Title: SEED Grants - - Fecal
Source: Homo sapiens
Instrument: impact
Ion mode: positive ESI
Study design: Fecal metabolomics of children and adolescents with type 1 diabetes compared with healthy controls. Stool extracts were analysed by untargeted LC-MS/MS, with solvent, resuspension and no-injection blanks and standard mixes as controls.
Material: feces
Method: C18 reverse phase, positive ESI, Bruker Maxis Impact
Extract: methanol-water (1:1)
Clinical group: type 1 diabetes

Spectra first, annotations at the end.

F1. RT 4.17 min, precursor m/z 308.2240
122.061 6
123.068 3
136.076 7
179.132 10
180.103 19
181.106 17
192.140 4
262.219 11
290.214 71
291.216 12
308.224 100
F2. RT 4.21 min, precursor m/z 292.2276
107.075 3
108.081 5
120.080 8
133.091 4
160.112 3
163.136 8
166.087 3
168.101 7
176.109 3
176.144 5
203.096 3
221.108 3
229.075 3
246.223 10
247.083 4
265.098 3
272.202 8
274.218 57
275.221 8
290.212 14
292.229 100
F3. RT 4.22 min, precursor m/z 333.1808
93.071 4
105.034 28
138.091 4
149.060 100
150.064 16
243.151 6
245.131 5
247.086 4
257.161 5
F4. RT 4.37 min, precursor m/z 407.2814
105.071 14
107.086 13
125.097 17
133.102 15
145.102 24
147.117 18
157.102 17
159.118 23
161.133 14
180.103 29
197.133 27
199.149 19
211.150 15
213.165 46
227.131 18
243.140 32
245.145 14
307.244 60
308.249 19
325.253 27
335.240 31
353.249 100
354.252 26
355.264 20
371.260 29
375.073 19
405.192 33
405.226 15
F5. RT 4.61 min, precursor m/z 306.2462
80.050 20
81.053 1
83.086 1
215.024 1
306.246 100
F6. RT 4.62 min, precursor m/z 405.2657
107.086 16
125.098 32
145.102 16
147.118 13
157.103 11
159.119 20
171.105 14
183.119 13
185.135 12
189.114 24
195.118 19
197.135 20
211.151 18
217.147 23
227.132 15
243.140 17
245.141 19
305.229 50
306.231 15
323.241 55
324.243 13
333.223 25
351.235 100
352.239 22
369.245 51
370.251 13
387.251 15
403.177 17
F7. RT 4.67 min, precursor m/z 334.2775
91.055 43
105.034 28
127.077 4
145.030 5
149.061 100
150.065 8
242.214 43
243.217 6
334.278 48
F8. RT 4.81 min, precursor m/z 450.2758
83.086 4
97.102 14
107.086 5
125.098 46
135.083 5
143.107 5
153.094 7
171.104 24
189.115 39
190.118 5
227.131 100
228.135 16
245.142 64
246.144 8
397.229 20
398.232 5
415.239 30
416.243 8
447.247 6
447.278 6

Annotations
F1 (308.2240): Likely formula C18H29NO3 ([M+H]+, ion C18H30NO3+).
Fragment ions: m/z 122.061 C7H8NO+ (loss of C11H22O2); m/z 136.076 C8H10NO+ (loss of C10H20O2); m/z 180.103 C10H14NO2+ (loss of C8H16O); m/z 192.140 C12H18NO+ (loss of C6H12O2); m/z 262.219 C17H28NO+ (loss of CH2O2); m/z 290.214 C18H28NO2+ (loss of H2O); m/z 308.224 C18H30NO3+ (precursor)
F2 (292.2276): Likely formula C18H29NO2 ([M+H]+, ion C18H30NO2+).
Fragment ions: m/z 108.081 C7H10N+ (loss of C11H20O2); m/z 120.080 C8H10N+ (loss of C10H20O2); m/z 160.112 C11H14N+ (loss of C7H16O2); m/z 166.087 C9H12NO2+ (loss of C9H18); m/z 168.101 C9H14NO2+ (loss of C9H16); m/z 176.144 C12H18N+ (loss of C6H12O2); m/z 246.223 C17H28N+ (loss of CH2O2); m/z 274.218 C18H28NO+ (loss of H2O); m/z 292.229 C18H30NO2+ (precursor)
F3 (333.1808): Ion formula C18H25N2O4+; adduct and structure open.
Fragment ions: m/z 93.071 C7H9+; m/z 105.034 C7H5O+; m/z 138.091 C8H12NO+ (loss of C10H13NO3); m/z 149.060 C9H9O2+ (loss of C9H16N2O2); m/z 243.151 C15H19N2O+ (loss of C3H6O3); m/z 245.131 C14H17N2O2+ (loss of C4H8O2)
F4 (407.2814): Formula C24H38O5, ion [M+H]+. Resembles 3-alpha-7-beta-12-keto (CC12CCC(O)CC1CC(O)C1C2CC(=O)C2(C)C(C(C)CCC(=O)O)CCC12) but not peak for peak; possibly an isomer. Class: Steroids and steroid derivatives.
Fragment ions: m/z 105.071 C8H9+; m/z 107.086 C8H11+; m/z 133.102 C10H13+; m/z 145.102 C11H13+; m/z 147.117 C11H15+; m/z 157.102 C12H13+; m/z 159.118 C12H15+; m/z 161.133 C12H17+; m/z 197.133 C15H17+; m/z 199.149 C15H19+; m/z 213.165 C16H21+ (loss of C8H18O5); m/z 325.253 C23H33O+ (loss of CH6O4); m/z 335.240 C24H31O+ (loss of H8O4); m/z 353.249 C24H33O2+ (loss of 3 H2O); m/z 371.260 C24H35O3+ (loss of 2 H2O)
F5 (306.2462): Ion formula C19H32NO2+; adduct and structure open.
Fragment ions: m/z 80.050 C5H6N+; m/z 83.086 C6H11+
F6 (405.2657): Likely formula C24H36O5 ([M+H]+, ion C24H37O5+). Likely class: Steroids and steroid derivatives.
Chance of each structure for C24H36O5 [M+H]+: 3a-7,12-diketo-cholanic-acid, CC(CCC(=O)O)C1CCC2C3C(=O)CC4CC(O)CCC4(C)C3CC(=O)C12C: 0.15; none of these: 0.85
Fragment ions: m/z 107.086 C8H11+; m/z 125.098 C8H13O+; m/z 145.102 C11H13+; m/z 147.118 C11H15+; m/z 195.118 C15H15+; m/z 243.140 C16H19O2+ (loss of C8H18O3); m/z 245.141 C12H21O5+ (loss of C12H16); m/z 333.223 C24H29O+ (loss of H8O4); m/z 351.235 C24H31O2+ (loss of 3 H2O); m/z 369.245 C24H33O3+ (loss of 2 H2O); m/z 387.251 C24H35O4+ (loss of H2O)
F7 (334.2775): Likely formula C21H36NO2 ([M]+, ion C21H36NO2+).
Chance of each structure for C21H36NO2 [M]+: C[N+](C)(CCCCCCCCCCCC(=O)O)Cc1ccccc1 (in silico): 0.16; none of these: 0.84
Fragment ions: m/z 91.055 C7H7+; m/z 105.034 C7H5O+; m/z 127.077 C7H11O2+; m/z 149.061 C9H9O2+ (loss of C12H27N)
F8 (450.2758): Ion formula C21H40NO9+; adduct and structure open. Likely class: Glycerolipids.
Fragment ions: m/z 83.086 C6H11+; m/z 97.102 C7H13+; m/z 107.086 C8H11+; m/z 125.098 C8H13O+; m/z 143.107 C8H15O2+
